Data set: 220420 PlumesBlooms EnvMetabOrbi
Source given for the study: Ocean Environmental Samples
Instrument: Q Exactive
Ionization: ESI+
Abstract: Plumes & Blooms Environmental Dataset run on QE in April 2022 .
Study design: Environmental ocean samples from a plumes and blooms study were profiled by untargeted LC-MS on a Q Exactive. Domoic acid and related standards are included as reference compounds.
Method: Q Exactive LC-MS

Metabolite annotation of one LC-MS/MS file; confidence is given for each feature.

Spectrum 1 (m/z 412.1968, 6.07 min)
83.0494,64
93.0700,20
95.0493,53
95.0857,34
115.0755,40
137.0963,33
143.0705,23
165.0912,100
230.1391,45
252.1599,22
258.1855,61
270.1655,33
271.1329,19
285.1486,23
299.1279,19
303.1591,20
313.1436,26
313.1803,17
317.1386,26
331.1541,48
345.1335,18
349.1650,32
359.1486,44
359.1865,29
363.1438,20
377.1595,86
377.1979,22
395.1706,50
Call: Ion formula C20H30NO8+; adduct and structure open.
Peak formulas, by exact mass: 395.1706: C20H27O8+ | 377.1595: C20H25O7+ | 363.1438: C19H23O7+ | 359.1486: C20H23O6+ | 349.1650: C19H25O6+ | 345.1335: C19H21O6+ | 331.1541: C19H23O5+ | 317.1386: C18H21O5+ | 313.1436: C19H21O4+ | 303.1591: C18H23O4+ | 299.1279: C18H19O4+ | 285.1486: C18H21O3+ | 271.1329: C17H19O3+ | 258.1855: C17H24NO+ | 252.1599: C14H22NO3+ | 230.1391: C11H20NO4+ | 165.0912: C10H13O2+ | 143.0705: C7H11O3+ | 137.0963: C9H13O+ | 115.0755: C6H11O2+ | 95.0857: C7H11+ | 95.0493: C6H7O+ | 93.0700: C7H9+ | 83.0494: C5H7O+

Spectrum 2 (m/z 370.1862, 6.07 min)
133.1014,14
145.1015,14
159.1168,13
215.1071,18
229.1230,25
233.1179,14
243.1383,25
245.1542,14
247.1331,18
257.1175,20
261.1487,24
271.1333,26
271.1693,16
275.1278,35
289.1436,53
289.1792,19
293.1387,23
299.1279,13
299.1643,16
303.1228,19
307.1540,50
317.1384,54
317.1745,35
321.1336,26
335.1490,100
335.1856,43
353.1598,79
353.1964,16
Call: Ion C18H28NO7+, likely [M+NH4]+ of C18H24O7; structure open.
Peak formulas, by exact mass: 353.1598: C18H25O7+ | 335.1490: C18H23O6+ | 321.1336: C17H21O6+ | 317.1384: C18H21O5+ | 307.1540: C17H23O5+ | 303.1228: C17H19O5+ | 299.1279: C18H19O4+ | 293.1387: C16H21O5+ | 289.1436: C17H21O4+ | 275.1278: C16H19O4+ | 271.1333: C17H19O3+ | 261.1487: C16H21O3+ | 257.1175: C16H17O3+ | 247.1331: C15H19O3+ | 245.1542: C16H21O2+ | 243.1383: C16H19O2+ | 233.1179: C14H17O3+ | 229.1230: C15H17O2+ | 159.1168: C12H15+

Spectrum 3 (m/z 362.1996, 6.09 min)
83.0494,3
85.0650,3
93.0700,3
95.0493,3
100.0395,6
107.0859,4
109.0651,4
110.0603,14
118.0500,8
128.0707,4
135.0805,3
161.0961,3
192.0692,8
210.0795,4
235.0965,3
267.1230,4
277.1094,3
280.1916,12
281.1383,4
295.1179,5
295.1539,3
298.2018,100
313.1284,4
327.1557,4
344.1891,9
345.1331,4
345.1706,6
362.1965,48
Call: Ion C17H32NO5S+; neutral C17H31NO5S, RDBE 3; structure open.
Peak formulas, by exact mass: 362.1965: precursor | 344.1891: C17H30NO4S+ | 298.2018: C16H28NO4+ | 280.1916: C16H26NO3+ | 210.0795: C7H16NO4S+ | 192.0692: C7H14NO3S+ | 128.0707: C6H10NO2+ | 118.0500: C4H8NO3+ | 110.0603: C6H8NO+ | 100.0395: C4H6NO2+
